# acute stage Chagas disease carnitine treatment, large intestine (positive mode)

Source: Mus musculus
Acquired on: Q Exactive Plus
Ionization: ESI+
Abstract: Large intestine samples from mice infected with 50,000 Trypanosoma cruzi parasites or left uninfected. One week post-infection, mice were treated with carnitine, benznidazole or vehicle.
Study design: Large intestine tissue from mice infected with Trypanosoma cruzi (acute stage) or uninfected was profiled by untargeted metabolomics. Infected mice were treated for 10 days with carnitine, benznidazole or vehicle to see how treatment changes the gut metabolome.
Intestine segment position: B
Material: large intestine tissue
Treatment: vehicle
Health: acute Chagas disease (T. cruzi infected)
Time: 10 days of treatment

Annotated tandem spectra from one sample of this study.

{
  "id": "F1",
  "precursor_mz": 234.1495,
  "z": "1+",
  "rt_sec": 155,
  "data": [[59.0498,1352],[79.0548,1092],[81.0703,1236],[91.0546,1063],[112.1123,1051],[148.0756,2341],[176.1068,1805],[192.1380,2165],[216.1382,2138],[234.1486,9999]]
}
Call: The ion is C14H20NO2+.
Peak formulas, by exact mass: 59.0498 C3H7O+ | 79.0548 C6H7+ | 81.0703 C6H9+ | 91.0546 C7H7+ | 112.1123 C7H14N+ | 148.0756 C9H10NO+ loss of C5H10O | 176.1068 C11H14NO+ loss of C3H6O | 192.1380 C12H18NO+ loss of C2H2O | 216.1382 C14H18NO+ loss of H2O | 234.1486 precursor

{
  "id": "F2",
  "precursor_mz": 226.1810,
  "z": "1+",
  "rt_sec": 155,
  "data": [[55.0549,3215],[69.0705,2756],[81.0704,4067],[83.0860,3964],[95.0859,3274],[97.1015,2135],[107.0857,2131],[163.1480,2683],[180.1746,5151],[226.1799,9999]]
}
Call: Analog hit: FA 13:1;O2 | [M+H-H2O]+ | delta -0.9840 | +HN -O. That gives C13H24NO2+. Suggests O replaced by NH (such as acid to amide). The link is tentative.
Peak formulas, by exact mass: 55.0549 C4H7+ | 69.0705 C5H9+ | 81.0704 C6H9+ | 83.0860 C6H11+ | 95.0859 C7H11+ | 97.1015 C7H13+ | 107.0857 C8H11+ | 163.1480 C12H19+ loss of CH5NO2 | 180.1746 C12H22N+ loss of CH2O2 | 226.1799 precursor

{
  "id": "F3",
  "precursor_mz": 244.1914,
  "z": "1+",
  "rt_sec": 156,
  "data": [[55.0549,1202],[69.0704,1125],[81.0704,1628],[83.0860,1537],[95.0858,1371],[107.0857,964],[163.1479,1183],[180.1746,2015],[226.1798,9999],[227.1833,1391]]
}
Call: C13H26NO3+; most likely C13H25NO3 as [M+H]+. No structure assigned. Likely class: Fatty Acyls.
Chance of each structure for C13H25NO3 [M+H]+: 0.21 13-amino-13-oxotridecanoic acid, NC(=O)CCCCCCCCCCCC(=O)O (in silico) | 0.79 none of these
Peak formulas, by exact mass: 55.0549 C4H7+ | 69.0704 C5H9+ | 81.0704 C6H9+ | 83.0860 C6H11+ | 95.0858 C7H11+ | 107.0857 C8H11+ | 163.1479 C12H19+ loss of CH7NO3 | 180.1746 C12H22N+ loss of CH2O2 + H2O | 226.1798 C13H24NO2+ loss of H2O

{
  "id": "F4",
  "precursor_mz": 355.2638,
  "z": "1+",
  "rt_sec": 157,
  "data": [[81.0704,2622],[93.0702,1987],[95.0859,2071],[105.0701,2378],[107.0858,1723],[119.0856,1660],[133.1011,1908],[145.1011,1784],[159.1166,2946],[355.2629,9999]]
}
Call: The ion is C24H35O2+. Likely class: Steroids and steroid derivatives. May be an in-source fragment.
Peak formulas, by exact mass: 81.0704 C6H9+ | 93.0702 C7H9+ | 95.0859 C7H11+ | 105.0701 C8H9+ | 107.0858 C8H11+ | 119.0856 C9H11+ | 133.1011 C10H13+ | 145.1011 C11H13+ | 159.1166 C12H15+ | 355.2629 precursor

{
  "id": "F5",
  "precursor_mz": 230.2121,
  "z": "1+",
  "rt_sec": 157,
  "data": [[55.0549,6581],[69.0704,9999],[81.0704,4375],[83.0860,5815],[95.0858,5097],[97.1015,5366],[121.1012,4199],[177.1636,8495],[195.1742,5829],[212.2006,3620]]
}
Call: C13H28NO2+; most likely C13H27NO2 as [M+H]+. No structure assigned. Likely class: Fatty Acyls.
Chance of each structure for C13H27NO2 [M+H]+: 0.07 NC(=O)CCCCCCCCCCCCO (in silico) | 0.05 13-amino-tridecanoic acid, NCCCCCCCCCCCCC(=O)O | 0.05 12-aminotridecanoic acid, CC(N)CCCCCCCCCCC(=O)O | 0.83 none of these
Peak formulas, by exact mass: 55.0549 C4H7+ | 69.0704 C5H9+ | 81.0704 C6H9+ | 83.0860 C6H11+ | 95.0858 C7H11+ | 97.1015 C7H13+ | 121.1012 C9H13+ | 177.1636 C13H21+ loss of 2 H2O + NH3 | 195.1742 C13H23O+ loss of H2O + NH3 | 212.2006 C13H26NO+ loss of H2O

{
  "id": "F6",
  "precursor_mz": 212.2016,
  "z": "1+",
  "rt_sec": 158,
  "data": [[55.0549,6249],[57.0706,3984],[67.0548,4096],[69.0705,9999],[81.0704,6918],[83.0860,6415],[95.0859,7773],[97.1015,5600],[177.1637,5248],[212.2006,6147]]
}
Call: The ion is C13H26NO+.
Peak formulas, by exact mass: 55.0549 C4H7+ | 57.0706 C4H9+ | 67.0548 C5H7+ | 69.0705 C5H9+ | 81.0704 C6H9+ | 83.0860 C6H11+ | 95.0859 C7H11+ | 97.1015 C7H13+ | 177.1637 C13H21+ loss of H2O + NH3 | 212.2006 precursor

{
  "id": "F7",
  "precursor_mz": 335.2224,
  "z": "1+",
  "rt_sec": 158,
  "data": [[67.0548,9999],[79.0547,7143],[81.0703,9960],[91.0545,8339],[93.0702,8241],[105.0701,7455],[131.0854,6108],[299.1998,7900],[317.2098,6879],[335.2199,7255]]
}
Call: Unknown.

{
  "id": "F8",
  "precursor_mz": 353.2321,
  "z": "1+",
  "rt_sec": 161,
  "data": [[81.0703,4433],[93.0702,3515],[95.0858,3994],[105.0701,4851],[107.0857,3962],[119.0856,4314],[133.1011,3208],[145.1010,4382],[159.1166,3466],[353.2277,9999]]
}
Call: Not annotated.

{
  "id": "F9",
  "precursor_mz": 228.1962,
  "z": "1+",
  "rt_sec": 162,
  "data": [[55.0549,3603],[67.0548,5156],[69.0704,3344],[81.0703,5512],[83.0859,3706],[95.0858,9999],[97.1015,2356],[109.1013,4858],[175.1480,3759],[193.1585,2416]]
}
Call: The ion is C13H26NO2+.
Peak formulas, by exact mass: 55.0549 C4H7+ | 67.0548 C5H7+ | 69.0704 C5H9+ | 81.0703 C6H9+ | 83.0859 C6H11+ | 95.0858 C7H11+ | 97.1015 C7H13+ | 109.1013 C8H13+ | 175.1480 C13H19+ loss of 2 H2O + NH3 | 193.1585 C13H21O+ loss of H2O + NH3

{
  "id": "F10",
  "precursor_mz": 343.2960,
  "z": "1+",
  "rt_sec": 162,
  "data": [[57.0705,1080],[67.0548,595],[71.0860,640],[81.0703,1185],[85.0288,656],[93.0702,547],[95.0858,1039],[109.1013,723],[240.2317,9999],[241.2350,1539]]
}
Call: Level 3: C19H38N2O3 | [M+H]+ | Lauramidopropyl betaine or isomer | CCCCCCCCCCCC(=O)NCCC[N+](C)(C)CC(=O)[O-] Branching and double-bond position are not determined by this spectrum. (Carboxylic acids and derivatives).
Peak formulas, by exact mass: 57.0705 C4H9+ | 67.0548 C5H7+ | 71.0860 C5H11+ | 81.0703 C6H9+ | 95.0858 C7H11+ | 109.1013 C8H13+ | 240.2317 C15H30NO+

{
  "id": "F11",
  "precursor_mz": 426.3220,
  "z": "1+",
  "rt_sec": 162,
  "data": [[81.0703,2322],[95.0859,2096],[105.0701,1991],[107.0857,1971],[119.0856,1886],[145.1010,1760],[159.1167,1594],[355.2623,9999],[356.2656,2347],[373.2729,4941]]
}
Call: The ion is C24H44NO5+. Likely class: Steroids and steroid derivatives.
Peak formulas, by exact mass: 81.0703 C6H9+ | 95.0859 C7H11+ | 105.0701 C8H9+ | 107.0857 C8H11+ | 119.0856 C9H11+ | 145.1010 C11H13+ | 159.1167 C12H15+ | 355.2623 C24H35O2+ loss of H9NO3 | 373.2729 C24H37O3+ loss of 2 H2O + NH3

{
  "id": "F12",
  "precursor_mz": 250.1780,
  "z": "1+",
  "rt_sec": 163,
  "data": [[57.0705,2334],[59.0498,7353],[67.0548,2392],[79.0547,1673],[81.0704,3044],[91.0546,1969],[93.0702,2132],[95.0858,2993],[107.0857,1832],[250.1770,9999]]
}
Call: The ion is C13H25NNaO2+. This ion alone may not settle the call.
Peak formulas, by exact mass: 57.0705 C4H9+ | 59.0498 C3H7O+ | 67.0548 C5H7+ | 79.0547 C6H7+ | 81.0704 C6H9+ | 91.0546 C7H7+ | 93.0702 C7H9+ | 95.0858 C7H11+ | 107.0857 C8H11+ | 250.1770 precursor

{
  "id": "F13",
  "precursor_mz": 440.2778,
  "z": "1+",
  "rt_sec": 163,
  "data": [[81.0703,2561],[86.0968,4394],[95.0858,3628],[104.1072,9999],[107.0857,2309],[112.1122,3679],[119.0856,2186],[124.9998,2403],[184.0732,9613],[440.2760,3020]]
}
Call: [M+H]+ of LPC 12:0, C20H42NO7P (rule-based lipid annotation). The spectrum gives chain length, not branching or attachment site.
Peak formulas, by exact mass: 81.0703 C6H9+ | 86.0968 C5H12N+ | 95.0858 C7H11+ | 104.1072 C5H14NO+ | 107.0857 C8H11+ | 112.1122 C7H14N+ | 119.0856 C9H11+ | 124.9998 C2H6O4P+ | 184.0732 C5H15NO4P+ | 440.2760 precursor

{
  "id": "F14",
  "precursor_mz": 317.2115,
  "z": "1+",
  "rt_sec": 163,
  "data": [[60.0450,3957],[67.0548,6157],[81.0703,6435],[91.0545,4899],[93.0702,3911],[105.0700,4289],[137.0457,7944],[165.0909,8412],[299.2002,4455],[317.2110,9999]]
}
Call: The ion is C20H29O3+.
Peak formulas, by exact mass: 67.0548 C5H7+ | 81.0703 C6H9+ | 91.0545 C7H7+ | 93.0702 C7H9+ | 105.0700 C8H9+ | 165.0909 C10H13O2+ | 299.2002 C20H27O2+ loss of H2O | 317.2110 precursor

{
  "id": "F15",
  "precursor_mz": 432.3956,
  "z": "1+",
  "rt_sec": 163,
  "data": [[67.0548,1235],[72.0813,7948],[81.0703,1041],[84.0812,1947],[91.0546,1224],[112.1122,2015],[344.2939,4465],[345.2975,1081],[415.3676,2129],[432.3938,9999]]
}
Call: C27H50N3O+; most likely C27H49N3O as [M+H]+. No structure assigned. Likely class: Carboxylic acids and derivatives.
Peak formulas, by exact mass: 67.0548 C5H7+ | 72.0813 C4H10N+ | 81.0703 C6H9+ | 84.0812 C5H10N+ | 91.0546 C7H7+ | 112.1122 C7H14N+ | 344.2939 C23H38NO+ loss of C4H12N2 | 415.3676 C27H47N2O+ loss of NH3 | 432.3938 precursor

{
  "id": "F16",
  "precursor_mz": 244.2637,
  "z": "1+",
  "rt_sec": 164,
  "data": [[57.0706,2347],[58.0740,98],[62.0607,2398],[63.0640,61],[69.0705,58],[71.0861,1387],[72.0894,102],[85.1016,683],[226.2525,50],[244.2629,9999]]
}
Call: C15H34NO+; most likely C15H33NO as [M+H]+. No structure assigned.
Chance of each structure for C15H33NO [M+H]+: 0.16 2-(tridecan-2-ylamino)ethanol, CCCCCCCCCCCC(C)NCCO | 0.84 none of these
Peak formulas, by exact mass: 57.0706 C4H9+ | 62.0607 C2H8NO+ | 71.0861 C5H11+ | 85.1016 C6H13+ | 244.2629 precursor

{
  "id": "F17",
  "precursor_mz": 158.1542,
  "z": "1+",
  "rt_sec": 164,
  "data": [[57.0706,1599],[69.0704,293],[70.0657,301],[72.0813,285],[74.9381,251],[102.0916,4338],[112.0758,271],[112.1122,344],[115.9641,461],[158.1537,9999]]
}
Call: C9H20NO+; most likely C9H19NO as [M+H]+. No structure assigned.
Peak formulas, by exact mass: 57.0706 C4H9+ | 69.0704 C5H9+ loss of C4H11NO | 70.0657 C4H8N+ loss of C5H12O | 72.0813 C4H10N+ loss of C5H10O | 102.0916 C5H12NO+ loss of C4H8 | 112.1122 C7H14N+ loss of C2H6O | 158.1537 precursor

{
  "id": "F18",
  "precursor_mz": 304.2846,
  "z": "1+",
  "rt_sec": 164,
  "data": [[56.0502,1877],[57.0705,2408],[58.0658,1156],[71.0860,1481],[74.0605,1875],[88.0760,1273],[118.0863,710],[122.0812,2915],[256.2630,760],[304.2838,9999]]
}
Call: The ion is C17H38NO3+. Likely class: Organonitrogen compounds.
Peak formulas, by exact mass: 56.0502 C3H6N+ | 57.0705 C4H9+ | 58.0658 C3H8N+ | 71.0860 C5H11+ | 74.0605 C3H8NO+ | 88.0760 C4H10NO+ | 118.0863 C5H12NO2+ | 122.0812 C4H12NO3+ | 256.2630 C16H34NO+ loss of CH4O2 | 304.2838 precursor

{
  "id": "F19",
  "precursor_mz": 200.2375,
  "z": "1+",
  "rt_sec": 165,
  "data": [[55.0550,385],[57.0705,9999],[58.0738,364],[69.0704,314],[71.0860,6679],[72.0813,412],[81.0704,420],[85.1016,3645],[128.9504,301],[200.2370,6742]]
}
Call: The ion is C13H30N+. Likely class: Organonitrogen compounds.
Peak formulas, by exact mass: 57.0705 C4H9+ | 71.0860 C5H11+ | 72.0813 C4H10N+ | 85.1016 C6H13+ | 200.2370 precursor

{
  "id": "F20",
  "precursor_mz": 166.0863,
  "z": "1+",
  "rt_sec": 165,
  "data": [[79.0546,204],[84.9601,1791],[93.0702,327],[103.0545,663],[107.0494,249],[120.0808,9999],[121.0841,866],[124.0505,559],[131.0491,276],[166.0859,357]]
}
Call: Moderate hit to Phenylalanine, NC(Cc1ccccc1)C(=O)O; C9H11NO2 as [M+H]+. The formula is firmer than the structure. Class: Organic acids and derivatives / Carboxylic acids and derivatives.
Peak formulas, by exact mass: 79.0546 C6H7+ loss of C3H5NO2 | 93.0702 C7H9+ loss of C2H3NO2 | 103.0545 C8H7+ loss of CH5NO2 | 107.0494 C7H7O+ loss of C2H5NO | 120.0808 C8H10N+ loss of CH2O2 | 131.0491 C9H7O+ loss of H2O + NH3 | 166.0859 precursor

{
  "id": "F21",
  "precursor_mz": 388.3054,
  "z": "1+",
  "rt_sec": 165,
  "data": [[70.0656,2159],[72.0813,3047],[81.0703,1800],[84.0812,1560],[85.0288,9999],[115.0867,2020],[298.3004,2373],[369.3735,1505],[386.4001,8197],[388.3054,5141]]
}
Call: [M+H]+ of CAR 14:0;O, C21H41NO5 (rule-based lipid annotation).
Peak formulas, by exact mass: 70.0656 C4H8N+ | 72.0813 C4H10N+ | 81.0703 C6H9+ | 84.0812 C5H10N+ | 85.0288 C4H5O2+ | 388.3054 precursor

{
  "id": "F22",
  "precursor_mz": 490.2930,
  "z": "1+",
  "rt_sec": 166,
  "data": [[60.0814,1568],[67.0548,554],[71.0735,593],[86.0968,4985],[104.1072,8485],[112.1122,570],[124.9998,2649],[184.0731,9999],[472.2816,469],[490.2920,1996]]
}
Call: Fragments are those of a lysophosphatidylcholine. Mass fits LPC 16:3, C24H44NO7P, as [M+H]+. The chain is known only by its carbons and double bonds.
Peak formulas, by exact mass: 60.0814 C3H10N+ | 67.0548 C5H7+ | 86.0968 C5H12N+ | 104.1072 C5H14NO+ | 112.1122 C7H14N+ | 124.9998 C2H6O4P+ | 184.0731 C5H15NO4P+ | 472.2816 C24H43NO6P+ loss of H2O | 490.2920 precursor

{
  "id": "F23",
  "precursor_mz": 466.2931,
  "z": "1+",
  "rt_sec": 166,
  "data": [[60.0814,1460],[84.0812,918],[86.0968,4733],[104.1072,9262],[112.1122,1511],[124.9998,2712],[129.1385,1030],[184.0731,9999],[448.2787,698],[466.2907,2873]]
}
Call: Level 3: LPC 14:1 | C22H44NO7P | [M+H]+.
Peak formulas, by exact mass: 60.0814 C3H10N+ | 84.0812 C5H10N+ | 86.0968 C5H12N+ | 104.1072 C5H14NO+ | 112.1122 C7H14N+ | 124.9998 C2H6O4P+ | 184.0731 C5H15NO4P+ | 466.2907 precursor

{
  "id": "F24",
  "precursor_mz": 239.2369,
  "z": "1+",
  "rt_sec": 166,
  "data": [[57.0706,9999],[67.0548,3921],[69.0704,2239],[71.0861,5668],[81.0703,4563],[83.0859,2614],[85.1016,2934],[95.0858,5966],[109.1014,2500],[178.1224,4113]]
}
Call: The ion is C16H31O+. Likely class: Fatty Acyls.
Peak formulas, by exact mass: 57.0706 C4H9+ | 67.0548 C5H7+ | 69.0704 C5H9+ | 71.0861 C5H11+ | 81.0703 C6H9+ | 83.0859 C6H11+ | 85.1016 C6H13+ | 95.0858 C7H11+ | 109.1014 C8H13+

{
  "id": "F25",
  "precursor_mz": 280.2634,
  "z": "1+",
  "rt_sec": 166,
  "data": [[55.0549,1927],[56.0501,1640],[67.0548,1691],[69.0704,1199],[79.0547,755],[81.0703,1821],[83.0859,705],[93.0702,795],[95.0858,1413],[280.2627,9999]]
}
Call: The ion is C18H34NO+.
Peak formulas, by exact mass: 55.0549 C4H7+ | 56.0501 C3H6N+ | 67.0548 C5H7+ | 69.0704 C5H9+ | 79.0547 C6H7+ | 81.0703 C6H9+ | 83.0859 C6H11+ | 93.0702 C7H9+ | 95.0858 C7H11+ | 280.2627 precursor

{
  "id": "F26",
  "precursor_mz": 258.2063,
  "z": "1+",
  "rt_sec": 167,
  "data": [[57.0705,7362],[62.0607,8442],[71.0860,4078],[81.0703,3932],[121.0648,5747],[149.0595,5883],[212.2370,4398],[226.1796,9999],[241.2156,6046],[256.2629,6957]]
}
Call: The ion is C14H28NO3+.
Chance of each structure for C14H27NO3 [M+H]+: 0.08 N-Lauroylglycine, CCCCCCCCCCCC(=O)NCC(=O)O | 0.04 14-amino-14-oxotetradecanoic acid, NC(=O)CCCCCCCCCCCCC(=O)O (in silico) | 0.88 none of these
Peak formulas, by exact mass: 57.0705 C4H9+ | 62.0607 C2H8NO+ | 71.0860 C5H11+ | 81.0703 C6H9+ | 121.0648 C8H9O+ | 226.1796 C13H24NO2+ loss of CH4O

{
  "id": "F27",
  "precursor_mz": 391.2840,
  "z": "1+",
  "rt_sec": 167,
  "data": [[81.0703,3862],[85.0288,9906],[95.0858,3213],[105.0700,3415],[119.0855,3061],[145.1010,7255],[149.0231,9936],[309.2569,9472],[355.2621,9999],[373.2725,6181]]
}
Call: The ion is best explained as C24H39O4+.
Peak formulas, by exact mass: 81.0703 C6H9+ | 85.0288 C4H5O2+ | 95.0858 C7H11+ | 105.0700 C8H9+ | 119.0855 C9H11+ | 145.1010 C11H13+ | 149.0231 C8H5O3+ | 309.2569 C23H33+ loss of CH6O4 | 355.2621 C24H35O2+ loss of 2 H2O | 373.2725 C24H37O3+ loss of H2O

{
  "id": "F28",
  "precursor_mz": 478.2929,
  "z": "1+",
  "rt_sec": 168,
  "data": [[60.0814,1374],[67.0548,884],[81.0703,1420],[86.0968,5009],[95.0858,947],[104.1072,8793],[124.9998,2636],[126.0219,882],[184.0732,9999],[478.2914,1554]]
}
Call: Fragments are those of a lysophosphatidylcholine. Mass fits LPC 15:2, C23H44NO7P, as [M+H]+.
Peak formulas, by exact mass: 60.0814 C3H10N+ | 67.0548 C5H7+ | 81.0703 C6H9+ | 86.0968 C5H12N+ | 95.0858 C7H11+ | 104.1072 C5H14NO+ | 124.9998 C2H6O4P+ | 184.0732 C5H15NO4P+ | 478.2914 precursor

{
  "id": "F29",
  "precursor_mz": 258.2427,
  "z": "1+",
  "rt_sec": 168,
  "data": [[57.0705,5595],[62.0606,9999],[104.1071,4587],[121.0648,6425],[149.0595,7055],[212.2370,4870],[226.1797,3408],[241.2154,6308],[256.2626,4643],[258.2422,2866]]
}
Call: [M+H]+ of NAE 13:0, C15H31NO2 (rule-based lipid annotation).
Peak formulas, by exact mass: 57.0705 C4H9+ | 62.0606 C2H8NO+ | 212.2370 C14H30N+ loss of CH2O2 | 241.2154 C15H29O2+ loss of NH3 | 258.2422 precursor

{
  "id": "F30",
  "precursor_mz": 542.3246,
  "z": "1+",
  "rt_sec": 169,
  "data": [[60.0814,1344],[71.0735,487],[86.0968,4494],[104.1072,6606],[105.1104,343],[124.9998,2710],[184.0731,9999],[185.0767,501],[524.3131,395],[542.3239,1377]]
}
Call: The ion is C26H50NNaO7P+. This ion alone may not settle the call.
Peak formulas, by exact mass: 60.0814 C3H10N+ | 86.0968 C5H12N+ | 104.1072 C5H14NO+ | 542.3239 precursor
